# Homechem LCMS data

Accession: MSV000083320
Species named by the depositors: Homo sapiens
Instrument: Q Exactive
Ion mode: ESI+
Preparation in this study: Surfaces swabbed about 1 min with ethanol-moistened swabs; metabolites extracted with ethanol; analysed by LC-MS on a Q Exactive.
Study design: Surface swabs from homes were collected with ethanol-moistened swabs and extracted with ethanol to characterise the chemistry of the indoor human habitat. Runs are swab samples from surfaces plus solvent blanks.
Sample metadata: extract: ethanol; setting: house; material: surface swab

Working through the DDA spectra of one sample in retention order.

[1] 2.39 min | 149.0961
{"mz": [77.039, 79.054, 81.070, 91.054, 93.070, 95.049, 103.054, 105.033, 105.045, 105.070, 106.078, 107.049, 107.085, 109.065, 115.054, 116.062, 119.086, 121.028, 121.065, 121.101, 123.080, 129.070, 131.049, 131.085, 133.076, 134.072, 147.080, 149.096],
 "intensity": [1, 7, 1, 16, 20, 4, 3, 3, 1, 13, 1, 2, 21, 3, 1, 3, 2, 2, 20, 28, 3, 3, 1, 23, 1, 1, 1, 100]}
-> Composition C10H13O+; not identified further.
Peak formulas, by exact mass: 79.054: C6H7+ (loss of C4H6O); 91.054: C7H7+ (loss of C3H6O); 93.070: C7H9+ (loss of C3H4O); 95.049: C6H7O+ (loss of C4H6); 103.054: C8H7+ (loss of C2H6O); 105.033: C7H5O+ (loss of C3H8); 105.070: C8H9+ (loss of C2H4O); 107.049: C7H7O+ (loss of C3H6); 107.085: C8H11+ (loss of C2H2O); 109.065: C7H9O+ (loss of C3H4); 116.062: C9H8+•; 119.086: C9H11+ (loss of CH2O); 121.065: C8H9O+ (loss of C2H4); 131.085: C10H11+ (loss of H2O); 149.096: C10H13O+ precursor

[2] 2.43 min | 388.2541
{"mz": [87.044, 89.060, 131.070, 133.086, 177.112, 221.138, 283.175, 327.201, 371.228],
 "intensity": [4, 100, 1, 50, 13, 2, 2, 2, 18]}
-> [M+NH4]+ of C16H34O9: Octaethylene glycol, OCCOCCOCCOCCOCCOCCOCCOCCO.
Peak formulas, by exact mass: 87.044: C4H7O2+; 89.060: C4H9O2+; 133.086: C6H13O3+; 177.112: C8H17O4+; 371.228: C16H35O9+ (loss of NH3)
Ranked candidates for C16H34O9 [M+NH4]+: 0.91 Octaethylene glycol, OCCOCCOCCOCCOCCOCCOCCOCCO; 0.09 not listed

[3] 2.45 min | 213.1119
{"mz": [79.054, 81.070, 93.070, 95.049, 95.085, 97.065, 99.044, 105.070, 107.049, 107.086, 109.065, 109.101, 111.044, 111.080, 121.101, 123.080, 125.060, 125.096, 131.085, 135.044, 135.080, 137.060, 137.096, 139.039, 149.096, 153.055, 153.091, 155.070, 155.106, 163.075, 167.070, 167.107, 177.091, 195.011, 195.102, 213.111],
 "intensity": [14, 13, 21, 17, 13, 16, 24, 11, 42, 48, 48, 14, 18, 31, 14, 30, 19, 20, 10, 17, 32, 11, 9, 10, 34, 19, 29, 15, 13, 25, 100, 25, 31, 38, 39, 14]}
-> Composition C11H17O4+; not identified further. Likely class: Phenols.
Peak formulas, by exact mass: 79.054: C6H7+; 81.070: C6H9+; 93.070: C7H9+; 95.049: C6H7O+; 95.085: C7H11+; 97.065: C6H9O+; 99.044: C5H7O2+; 105.070: C8H9+; 107.049: C7H7O+; 107.086: C8H11+; 109.065: C7H9O+; 109.101: C8H13+; 111.044: C6H7O2+; 111.080: C7H11O+; 125.060: C7H9O2+ (loss of C4H8O2); 125.096: C8H13O+ (loss of C3H4O3); 131.085: C10H11+ (loss of CH6O4); 135.044: C8H7O2+ (loss of C3H10O2); 135.080: C9H11O+ (loss of C2H6O3); 137.060: C8H9O2+ (loss of C3H8O2); 137.096: C9H13O+ (loss of C2H4O3); 139.039: C7H7O3+ (loss of C4H10O); 149.096: C10H13O+ (loss of CH2O2 + H2O); 153.055: C8H9O3+ (loss of C3H8O); 153.091: C9H13O2+ (loss of C2H4O2); 155.070: C8H11O3+ (loss of C3H6O); 155.106: C9H15O2+ (loss of C2H2O2); 163.075: C10H11O2+ (loss of CH6O2); 167.070: C9H11O3+ (loss of C2H6O); 167.107: C10H15O2+ (loss of CH2O2); 177.091: C11H13O2+ (loss of 2 H2O); 195.102: C11H15O3+ (loss of H2O); 213.111: C11H17O4+ precursor

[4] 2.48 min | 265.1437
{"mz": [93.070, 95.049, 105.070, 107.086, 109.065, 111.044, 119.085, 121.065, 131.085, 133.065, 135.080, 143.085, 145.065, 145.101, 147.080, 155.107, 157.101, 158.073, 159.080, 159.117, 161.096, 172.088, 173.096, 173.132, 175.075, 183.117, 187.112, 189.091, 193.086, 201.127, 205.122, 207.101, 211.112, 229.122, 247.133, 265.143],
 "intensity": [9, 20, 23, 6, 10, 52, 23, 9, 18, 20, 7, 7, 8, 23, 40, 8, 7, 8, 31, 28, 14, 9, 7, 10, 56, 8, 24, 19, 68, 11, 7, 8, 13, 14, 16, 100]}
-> Composition C15H21O4+; not identified further.
Peak formulas, by exact mass: 93.070: C7H9+; 95.049: C6H7O+; 105.070: C8H9+; 107.086: C8H11+; 109.065: C7H9O+; 111.044: C6H7O2+; 119.085: C9H11+; 121.065: C8H9O+; 131.085: C10H11+; 133.065: C9H9O+; 135.080: C9H11O+; 143.085: C11H11+; 145.065: C10H9O+; 145.101: C11H13+; 147.080: C10H11O+; 155.107: C9H15O2+; 157.101: C12H13+; 158.073: C11H10O+•; 159.080: C11H11O+; 159.117: C12H15+; 161.096: C11H13O+; 172.088: C12H12O+•; 173.096: C12H13O+ (loss of C3H8O3); 173.132: C13H17+ (loss of C2H4O4); 175.075: C11H11O2+ (loss of C4H10O2); 183.117: C14H15+ (loss of CH6O4); 187.112: C13H15O+ (loss of C2H6O3); 189.091: C12H13O2+ (loss of C3H8O2); 193.086: C11H13O3+ (loss of C4H8O); 201.127: C14H17O+ (loss of CH2O2 + H2O); 205.122: C13H17O2+ (loss of C2H4O2); 207.101: C12H15O3+ (loss of C3H6O); 211.112: C15H15O+ (loss of 3 H2O); 229.122: C15H17O2+ (loss of 2 H2O); 247.133: C15H19O3+ (loss of H2O); 265.143: C15H21O4+ precursor

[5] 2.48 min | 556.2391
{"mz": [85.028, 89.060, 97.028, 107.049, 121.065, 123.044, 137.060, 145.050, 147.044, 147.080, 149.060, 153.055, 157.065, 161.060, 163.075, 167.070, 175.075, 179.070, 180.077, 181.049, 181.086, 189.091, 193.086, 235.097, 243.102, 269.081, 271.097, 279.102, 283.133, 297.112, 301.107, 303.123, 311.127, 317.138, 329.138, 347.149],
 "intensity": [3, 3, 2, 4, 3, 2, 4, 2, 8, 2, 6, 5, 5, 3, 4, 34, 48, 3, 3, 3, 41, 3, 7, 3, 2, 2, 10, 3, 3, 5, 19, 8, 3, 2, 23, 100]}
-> C26H38NO12+; most likely C26H34O12 as [M+NH4]+. No structure assigned. Likely class: 2-arylbenzofuran flavonoids.
Peak formulas, by exact mass: 137.060: C8H9O2+; 147.044: C9H7O2+; 149.060: C9H9O2+; 153.055: C8H9O3+; 157.065: C11H9O+; 163.075: C10H11O2+; 167.070: C9H11O3+; 175.075: C11H11O2+; 181.086: C10H13O3+; 193.086: C11H13O3+; 271.097: C16H15O4+; 297.112: C18H17O4+; 301.107: C17H17O5+; 303.123: C17H19O5+; 329.138: C19H21O5+; 347.149: C19H23O6+

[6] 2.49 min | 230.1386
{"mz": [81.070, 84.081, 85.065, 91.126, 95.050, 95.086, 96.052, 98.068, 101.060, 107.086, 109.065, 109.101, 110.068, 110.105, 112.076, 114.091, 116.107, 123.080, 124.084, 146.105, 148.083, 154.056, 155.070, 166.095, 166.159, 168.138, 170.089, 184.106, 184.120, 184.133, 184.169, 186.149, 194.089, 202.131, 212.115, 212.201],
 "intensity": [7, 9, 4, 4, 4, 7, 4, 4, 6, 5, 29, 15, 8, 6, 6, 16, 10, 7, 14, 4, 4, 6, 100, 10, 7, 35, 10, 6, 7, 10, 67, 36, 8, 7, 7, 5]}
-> Composition C11H20NO4+; not identified further.
Peak formulas, by exact mass: 81.070: C6H9+; 84.081: C5H10N+; 95.086: C7H11+; 101.060: C5H9O2+; 107.086: C8H11+; 109.065: C7H9O+; 109.101: C8H13+; 112.076: C6H10NO+; 114.091: C6H12NO+; 116.107: C6H14NO+; 155.070: C8H11O3+ (loss of C3H9NO); 168.138: C10H18NO+ (loss of CH2O3); 184.133: C10H18NO2+ (loss of CH2O2); 186.149: C10H20NO2+ (loss of CO2)

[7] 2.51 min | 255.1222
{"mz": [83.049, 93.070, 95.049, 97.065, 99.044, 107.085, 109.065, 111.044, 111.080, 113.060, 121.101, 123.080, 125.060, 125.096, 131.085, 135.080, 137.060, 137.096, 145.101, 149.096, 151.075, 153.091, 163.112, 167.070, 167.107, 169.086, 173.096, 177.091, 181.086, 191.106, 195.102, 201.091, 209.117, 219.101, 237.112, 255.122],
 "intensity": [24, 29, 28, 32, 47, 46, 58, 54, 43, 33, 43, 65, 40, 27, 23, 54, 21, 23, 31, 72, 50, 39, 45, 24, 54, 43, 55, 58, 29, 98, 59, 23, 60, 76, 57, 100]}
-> C13H19O5+; most likely C13H18O5 as [M+H]+. No structure assigned.
Peak formulas, by exact mass: 83.049: C5H7O+; 93.070: C7H9+; 95.049: C6H7O+; 97.065: C6H9O+; 99.044: C5H7O2+; 107.085: C8H11+; 109.065: C7H9O+; 111.044: C6H7O2+; 111.080: C7H11O+; 113.060: C6H9O2+; 125.060: C7H9O2+; 125.096: C8H13O+; 131.085: C10H11+; 135.080: C9H11O+; 137.060: C8H9O2+; 137.096: C9H13O+; 145.101: C11H13+; 149.096: C10H13O+; 151.075: C9H11O2+; 153.091: C9H13O2+; 163.112: C11H15O+ (loss of C2H4O4); 167.070: C9H11O3+ (loss of C4H8O2); 167.107: C10H15O2+ (loss of C3H4O3); 169.086: C9H13O3+ (loss of C4H6O2); 173.096: C12H13O+ (loss of CH6O4); 177.091: C11H13O2+ (loss of C2H6O3); 181.086: C10H13O3+ (loss of C3H6O2); 191.106: C12H15O2+ (loss of CH2O2 + H2O); 195.102: C11H15O3+ (loss of C2H4O2); 201.091: C13H13O2+ (loss of 3 H2O); 209.117: C12H17O3+ (loss of CH2O2); 219.101: C13H15O3+ (loss of 2 H2O); 237.112: C13H17O4+ (loss of H2O); 255.122: C13H19O5+ precursor
Ranked candidates for C13H18O5 [M+H]+: 0.17 CC12CCC3CCCC4CC(=O)OC(O1)C34OO2; 0.03 CC(=O)C(CC(=O)O)C1=C(O)CC(C)(C)CC1=O; 0.80 not listed

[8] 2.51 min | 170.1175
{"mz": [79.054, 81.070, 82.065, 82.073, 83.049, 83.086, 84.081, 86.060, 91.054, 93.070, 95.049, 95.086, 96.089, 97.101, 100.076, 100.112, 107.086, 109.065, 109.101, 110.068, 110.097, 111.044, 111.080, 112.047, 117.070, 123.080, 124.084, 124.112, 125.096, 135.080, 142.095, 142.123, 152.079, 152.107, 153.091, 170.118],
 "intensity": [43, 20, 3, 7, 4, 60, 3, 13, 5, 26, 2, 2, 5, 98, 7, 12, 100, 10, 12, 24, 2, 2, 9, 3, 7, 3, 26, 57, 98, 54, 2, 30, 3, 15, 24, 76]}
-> Composition C9H16NO2+; not identified further.
Peak formulas, by exact mass: 79.054: C6H7+ (loss of C3H9NO2); 81.070: C6H9+ (loss of C3H7NO2); 83.086: C6H11+ (loss of C3H5NO2); 86.060: C4H8NO+ (loss of C5H8O); 91.054: C7H7+ (loss of C2H9NO2); 93.070: C7H9+ (loss of C2H7NO2); 97.101: C7H13+ (loss of C2H3NO2); 100.076: C5H10NO+ (loss of C4H6O); 100.112: C6H14N+ (loss of C3H2O2); 107.086: C8H11+ (loss of CH5NO2); 109.065: C7H9O+ (loss of C2H7NO); 109.101: C8H13+ (loss of CH3NO2); 111.080: C7H11O+ (loss of C2H5NO); 117.070: C9H9+ (loss of 2 H2O + NH3); 124.112: C8H14N+ (loss of CH2O2); 125.096: C8H13O+ (loss of CH3NO); 135.080: C9H11O+ (loss of H2O + NH3); 142.123: C8H16NO+ (loss of CO); 152.107: C9H14NO+ (loss of H2O); 153.091: C9H13O2+ (loss of NH3); 170.118: C9H16NO2+ precursor

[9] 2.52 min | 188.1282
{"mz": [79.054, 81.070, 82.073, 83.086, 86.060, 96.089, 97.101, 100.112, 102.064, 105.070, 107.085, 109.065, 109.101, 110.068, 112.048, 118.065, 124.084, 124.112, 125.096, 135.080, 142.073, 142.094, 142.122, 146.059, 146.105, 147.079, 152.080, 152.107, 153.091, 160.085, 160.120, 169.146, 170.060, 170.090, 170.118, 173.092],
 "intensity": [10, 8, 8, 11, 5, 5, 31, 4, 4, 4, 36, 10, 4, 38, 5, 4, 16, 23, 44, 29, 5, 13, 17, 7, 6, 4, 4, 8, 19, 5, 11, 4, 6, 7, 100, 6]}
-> C9H18NO3+; most likely C9H17NO3 as [M+H]+. No structure assigned.
Peak formulas, by exact mass: 79.054: C6H7+; 81.070: C6H9+; 83.086: C6H11+; 86.060: C4H8NO+; 97.101: C7H13+ (loss of C2H5NO3); 100.112: C6H14N+ (loss of C3H4O3); 107.085: C8H11+ (loss of CH7NO3); 109.065: C7H9O+ (loss of C2H9NO2); 109.101: C8H13+ (loss of CH5NO3); 124.112: C8H14N+ (loss of CH2O2 + H2O); 125.096: C8H13O+ (loss of CH5NO2); 135.080: C9H11O+ (loss of 2 H2O + NH3); 142.122: C8H16NO+ (loss of CH2O2); 152.107: C9H14NO+ (loss of 2 H2O); 153.091: C9H13O2+ (loss of H2O + NH3); 170.118: C9H16NO2+ (loss of H2O)
Ranked candidates for C9H17NO3 [M+H]+: 0.52 9-amino-9-oxononanoic acid, NC(=O)CCCCCCCC(=O)O; 0.07 8-amino-7-oxononanoic acid, CC(N)C(=O)CCCCCC(=O)O; 0.05 8-amino-2-methyl-8-oxooctanoic acid, CC(CCCCCC(N)=O)C(=O)O; 0.36 not listed

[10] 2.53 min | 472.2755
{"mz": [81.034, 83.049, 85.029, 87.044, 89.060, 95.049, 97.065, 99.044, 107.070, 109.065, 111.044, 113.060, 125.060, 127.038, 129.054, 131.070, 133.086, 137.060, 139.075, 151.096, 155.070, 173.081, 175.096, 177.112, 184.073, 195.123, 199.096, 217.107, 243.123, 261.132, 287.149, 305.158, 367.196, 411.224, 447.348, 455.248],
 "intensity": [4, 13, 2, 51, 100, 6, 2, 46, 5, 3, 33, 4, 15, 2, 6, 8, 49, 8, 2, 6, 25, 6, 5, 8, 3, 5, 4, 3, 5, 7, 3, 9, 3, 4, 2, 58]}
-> C20H42NO11+; most likely C20H38O11 as [M+NH4]+. No structure assigned.
Peak formulas, by exact mass: 83.049: C5H7O+; 87.044: C4H7O2+; 89.060: C4H9O2+; 95.049: C6H7O+; 99.044: C5H7O2+; 107.070: C4H11O3+; 111.044: C6H7O2+; 125.060: C7H9O2+; 129.054: C6H9O3+; 131.070: C6H11O3+; 133.086: C6H13O3+; 137.060: C8H9O2+; 151.096: C6H15O4+; 155.070: C8H11O3+; 173.081: C8H13O4+; 175.096: C8H15O4+; 177.112: C8H17O4+; 195.123: C8H19O5+; 243.123: C12H19O5+; 411.224: C18H35O10+ (loss of C2H7NO); 455.248: C20H39O11+ (loss of NH3)
Ranked candidates for C20H38O11 [M+NH4]+: 0.12 OCCOCCOCCOCCOC1COC2C(OCCOCCOCCO)COC12 (in silico); 0.03 OCCOCCOCCOCCOC=COC=COCCOCCOCCOCCO (in silico); 0.85 not listed

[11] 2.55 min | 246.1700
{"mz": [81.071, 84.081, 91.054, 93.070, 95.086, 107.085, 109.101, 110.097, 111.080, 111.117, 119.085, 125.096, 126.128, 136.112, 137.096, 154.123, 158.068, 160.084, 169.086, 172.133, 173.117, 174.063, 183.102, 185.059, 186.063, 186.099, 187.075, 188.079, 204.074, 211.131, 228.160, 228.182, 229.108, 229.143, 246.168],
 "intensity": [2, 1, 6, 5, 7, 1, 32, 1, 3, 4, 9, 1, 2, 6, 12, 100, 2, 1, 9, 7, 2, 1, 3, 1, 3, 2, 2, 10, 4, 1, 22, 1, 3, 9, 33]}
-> Composition C12H24NO4+; not identified further.
Peak formulas, by exact mass: 91.054: C7H7+; 93.070: C7H9+; 95.086: C7H11+; 109.101: C8H13+; 119.085: C9H11+; 136.112: C9H14N+; 137.096: C9H13O+; 154.123: C9H16NO+ (loss of C3H8O3); 169.086: C9H13O3+ (loss of C3H11NO); 172.133: C9H18NO2+ (loss of C3H6O2); 228.160: C12H22NO3+ (loss of H2O); 229.143: C12H21O4+ (loss of NH3); 246.168: C12H24NO4+ precursor

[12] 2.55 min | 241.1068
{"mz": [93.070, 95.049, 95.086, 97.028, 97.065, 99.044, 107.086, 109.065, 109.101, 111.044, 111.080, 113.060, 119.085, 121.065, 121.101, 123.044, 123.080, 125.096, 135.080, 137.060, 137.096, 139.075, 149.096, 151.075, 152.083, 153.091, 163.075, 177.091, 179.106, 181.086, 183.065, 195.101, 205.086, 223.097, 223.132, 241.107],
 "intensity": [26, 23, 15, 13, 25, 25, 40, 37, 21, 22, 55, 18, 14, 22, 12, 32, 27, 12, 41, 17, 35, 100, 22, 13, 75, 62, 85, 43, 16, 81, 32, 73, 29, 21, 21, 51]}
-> C12H17O5+; most likely C12H16O5 as [M+H]+. No structure assigned.
Peak formulas, by exact mass: 93.070: C7H9+; 95.049: C6H7O+; 95.086: C7H11+; 97.028: C5H5O2+; 97.065: C6H9O+; 99.044: C5H7O2+; 107.086: C8H11+; 109.065: C7H9O+; 109.101: C8H13+; 111.044: C6H7O2+; 111.080: C7H11O+; 113.060: C6H9O2+; 119.085: C9H11+; 121.065: C8H9O+; 123.044: C7H7O2+; 125.096: C8H13O+; 135.080: C9H11O+; 137.060: C8H9O2+; 137.096: C9H13O+; 139.075: C8H11O2+; 149.096: C10H13O+ (loss of C2H4O4); 151.075: C9H11O2+ (loss of C3H6O3); 152.083: C9H12O2+•; 153.091: C9H13O2+ (loss of C3H4O3); 163.075: C10H11O2+ (loss of C2H6O3); 177.091: C11H13O2+ (loss of CH2O2 + H2O); 179.106: C11H15O2+ (loss of CH2O3); 181.086: C10H13O3+ (loss of C2H4O2); 183.065: C9H11O4+ (loss of C3H6O); 195.101: C11H15O3+ (loss of CH2O2); 205.086: C12H13O3+ (loss of 2 H2O); 223.097: C12H15O4+ (loss of H2O); 241.107: C12H17O5+ precursor
Ranked candidates for C12H16O5 [M+H]+: 0.05 CC(=O)C1(C)CC2(CC(C)(C)OC2=O)C(=O)O1; 0.04 Acremine I, CC(C)(O)C1OC1C1=CC(=O)C2(C)OC2C1O; 0.03 CC12CC3CCCC4CC(=O)OC(O1)C43OO2; 0.88 not listed

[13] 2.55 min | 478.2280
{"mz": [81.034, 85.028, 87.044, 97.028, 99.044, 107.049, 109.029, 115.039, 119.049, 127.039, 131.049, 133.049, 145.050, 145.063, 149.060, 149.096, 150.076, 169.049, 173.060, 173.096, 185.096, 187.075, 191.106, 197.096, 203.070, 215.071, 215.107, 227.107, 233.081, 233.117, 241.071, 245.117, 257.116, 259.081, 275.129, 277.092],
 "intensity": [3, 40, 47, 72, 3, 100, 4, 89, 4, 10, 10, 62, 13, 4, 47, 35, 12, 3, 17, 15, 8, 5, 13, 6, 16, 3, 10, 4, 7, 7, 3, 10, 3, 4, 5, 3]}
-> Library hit: CC(CCc1ccc(O)cc1)OC1OC(COC2OCC(O)(CO)C2O)C(O)C(O)C1O; C21H32O11; [M+NH4]+. Stereochemistry is not determined.
Peak formulas, by exact mass: 85.028: C4H5O2+; 87.044: C4H7O2+; 97.028: C5H5O2+; 107.049: C7H7O+; 109.029: C6H5O2+; 115.039: C5H7O3+; 127.039: C6H7O3+; 131.049: C9H7O+; 133.049: C5H9O4+; 145.050: C6H9O4+; 149.060: C9H9O2+; 149.096: C10H13O+; 150.076: C5H12NO4+; 173.060: C11H9O2+; 173.096: C12H13O+; 185.096: C13H13O+; 187.075: C12H11O2+; 191.106: C12H15O2+; 197.096: C14H13O+; 203.070: C12H11O3+; 215.071: C13H11O3+; 215.107: C14H15O2+; 233.081: C13H13O4+; 233.117: C14H17O3+; 241.071: C11H13O6+; 245.117: C15H17O3+; 257.116: C16H17O3+; 259.081: C11H15O7+; 277.092: C11H17O8+

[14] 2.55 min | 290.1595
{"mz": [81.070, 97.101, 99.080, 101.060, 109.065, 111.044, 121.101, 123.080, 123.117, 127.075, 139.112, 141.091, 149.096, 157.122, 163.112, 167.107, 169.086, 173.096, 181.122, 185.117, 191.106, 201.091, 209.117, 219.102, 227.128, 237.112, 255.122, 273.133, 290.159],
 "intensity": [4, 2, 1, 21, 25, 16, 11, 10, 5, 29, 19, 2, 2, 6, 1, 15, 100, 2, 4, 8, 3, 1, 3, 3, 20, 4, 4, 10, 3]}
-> Composition C13H24NO6+; not identified further.
Peak formulas, by exact mass: 101.060: C5H9O2+; 109.065: C7H9O+; 111.044: C6H7O2+; 123.117: C9H15+; 127.075: C7H11O2+; 139.112: C9H15O+; 157.122: C9H17O2+; 167.107: C10H15O2+; 169.086: C9H13O3+; 185.117: C10H17O3+; 227.128: C12H19O4+ (loss of CH5NO2); 237.112: C13H17O4+ (loss of 2 H2O + NH3); 255.122: C13H19O5+ (loss of H2O + NH3); 273.133: C13H21O6+ (loss of NH3); 290.159: C13H24NO6+ precursor

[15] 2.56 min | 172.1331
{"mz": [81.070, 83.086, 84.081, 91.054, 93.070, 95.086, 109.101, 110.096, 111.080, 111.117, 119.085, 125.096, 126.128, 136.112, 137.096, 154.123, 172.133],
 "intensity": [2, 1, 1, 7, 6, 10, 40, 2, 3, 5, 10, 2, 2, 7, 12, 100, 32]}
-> Neutral formula C9H17NO2 ([M+H]+); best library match gabapentin, SMILES NCC1(CC(=O)O)CCCCC1. (Organic acids and derivatives > Carboxylic acids and derivatives).
Peak formulas, by exact mass: 81.070: C6H9+ (loss of C3H9NO2); 91.054: C7H7+ (loss of C2H11NO2); 93.070: C7H9+ (loss of C2H9NO2); 95.086: C7H11+ (loss of C2H7NO2); 109.101: C8H13+ (loss of CH5NO2); 110.096: C7H12N+ (loss of C2H6O2); 119.085: C9H11+ (loss of 2 H2O + NH3); 126.128: C8H16N+ (loss of CH2O2); 136.112: C9H14N+ (loss of 2 H2O); 137.096: C9H13O+ (loss of H2O + NH3); 154.123: C9H16NO+ (loss of H2O); 172.133: C9H18NO2+ precursor

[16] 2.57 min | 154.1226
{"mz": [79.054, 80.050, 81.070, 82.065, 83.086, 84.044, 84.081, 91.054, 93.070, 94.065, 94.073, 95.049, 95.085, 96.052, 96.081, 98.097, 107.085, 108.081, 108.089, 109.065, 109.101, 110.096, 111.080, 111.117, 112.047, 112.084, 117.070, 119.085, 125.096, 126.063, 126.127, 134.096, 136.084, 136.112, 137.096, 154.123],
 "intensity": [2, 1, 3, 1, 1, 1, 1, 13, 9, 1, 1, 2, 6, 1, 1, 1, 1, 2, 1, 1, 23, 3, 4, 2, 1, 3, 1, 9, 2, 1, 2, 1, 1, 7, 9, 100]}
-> Composition C9H16NO+; not identified further. Possibly formed in the source. Co-elutes with 11, which gives this ion as a fragment: possibly formed in the source.
Peak formulas, by exact mass: 79.054: C6H7+ (loss of C3H9NO); 80.050: C5H6N+ (loss of C4H10O); 81.070: C6H9+ (loss of C3H7NO); 83.086: C6H11+ (loss of C3H5NO); 84.081: C5H10N+ (loss of C4H6O); 91.054: C7H7+ (loss of C2H9NO); 93.070: C7H9+ (loss of C2H7NO); 94.065: C6H8N+ (loss of C3H8O); 95.049: C6H7O+ (loss of C3H9N); 95.085: C7H11+ (loss of C2H5NO); 107.085: C8H11+ (loss of CH5NO); 108.081: C7H10N+ (loss of C2H6O); 109.101: C8H13+ (loss of CH3NO); 110.096: C7H12N+ (loss of C2H4O); 111.080: C7H11O+ (loss of C2H5N); 111.117: C8H15+ (loss of HNCO); 119.085: C9H11+ (loss of H2O + NH3); 125.096: C8H13O+ (loss of CH3N); 126.127: C8H16N+ (loss of CO); 136.112: C9H14N+ (loss of H2O); 137.096: C9H13O+ (loss of NH3); 154.123: C9H16NO+ precursor

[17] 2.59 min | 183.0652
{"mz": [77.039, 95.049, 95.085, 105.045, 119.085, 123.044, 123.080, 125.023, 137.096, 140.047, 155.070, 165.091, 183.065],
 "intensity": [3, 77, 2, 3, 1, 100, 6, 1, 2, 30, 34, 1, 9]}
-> Neutral formula C9H10O4 ([M+H]+); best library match Syringaldehyde, SMILES COc1cc(C=O)cc(OC)c1O. Co-elutes with 12, which gives this ion as a fragment: possibly formed in the source.
Peak formulas, by exact mass: 77.039: C6H5+ phenyl; 95.049: C6H7O+ (loss of C3H4O3); 123.044: C7H7O2+ (loss of C2H4O2); 125.023: C6H5O3+ (loss of C3H6O); 140.047: C7H8O3+•; 155.070: C8H11O3+ (loss of CO); 183.065: C9H11O4+ precursor

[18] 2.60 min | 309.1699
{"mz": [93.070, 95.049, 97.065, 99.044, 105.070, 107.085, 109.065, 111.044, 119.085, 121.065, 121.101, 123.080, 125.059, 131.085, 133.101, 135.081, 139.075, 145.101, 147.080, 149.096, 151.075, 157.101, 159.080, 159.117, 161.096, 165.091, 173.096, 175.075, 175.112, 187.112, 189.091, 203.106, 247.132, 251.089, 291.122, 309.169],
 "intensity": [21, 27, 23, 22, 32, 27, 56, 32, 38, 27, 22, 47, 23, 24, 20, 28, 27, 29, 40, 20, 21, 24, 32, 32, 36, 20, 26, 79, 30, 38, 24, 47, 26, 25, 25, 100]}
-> Composition C17H25O5+; not identified further.
Peak formulas, by exact mass: 93.070: C7H9+; 95.049: C6H7O+; 97.065: C6H9O+; 99.044: C5H7O2+; 105.070: C8H9+; 107.085: C8H11+; 109.065: C7H9O+; 111.044: C6H7O2+; 119.085: C9H11+; 121.065: C8H9O+; 125.059: C7H9O2+; 131.085: C10H11+; 133.101: C10H13+; 135.081: C9H11O+; 139.075: C8H11O2+; 145.101: C11H13+; 147.080: C10H11O+; 149.096: C10H13O+; 151.075: C9H11O2+; 157.101: C12H13+; 159.080: C11H11O+; 159.117: C12H15+; 161.096: C11H13O+; 165.091: C10H13O2+; 173.096: C12H13O+; 175.075: C11H11O2+; 175.112: C12H15O+; 187.112: C13H15O+; 189.091: C12H13O2+; 203.106: C13H15O2+; 309.169: C17H25O5+ precursor
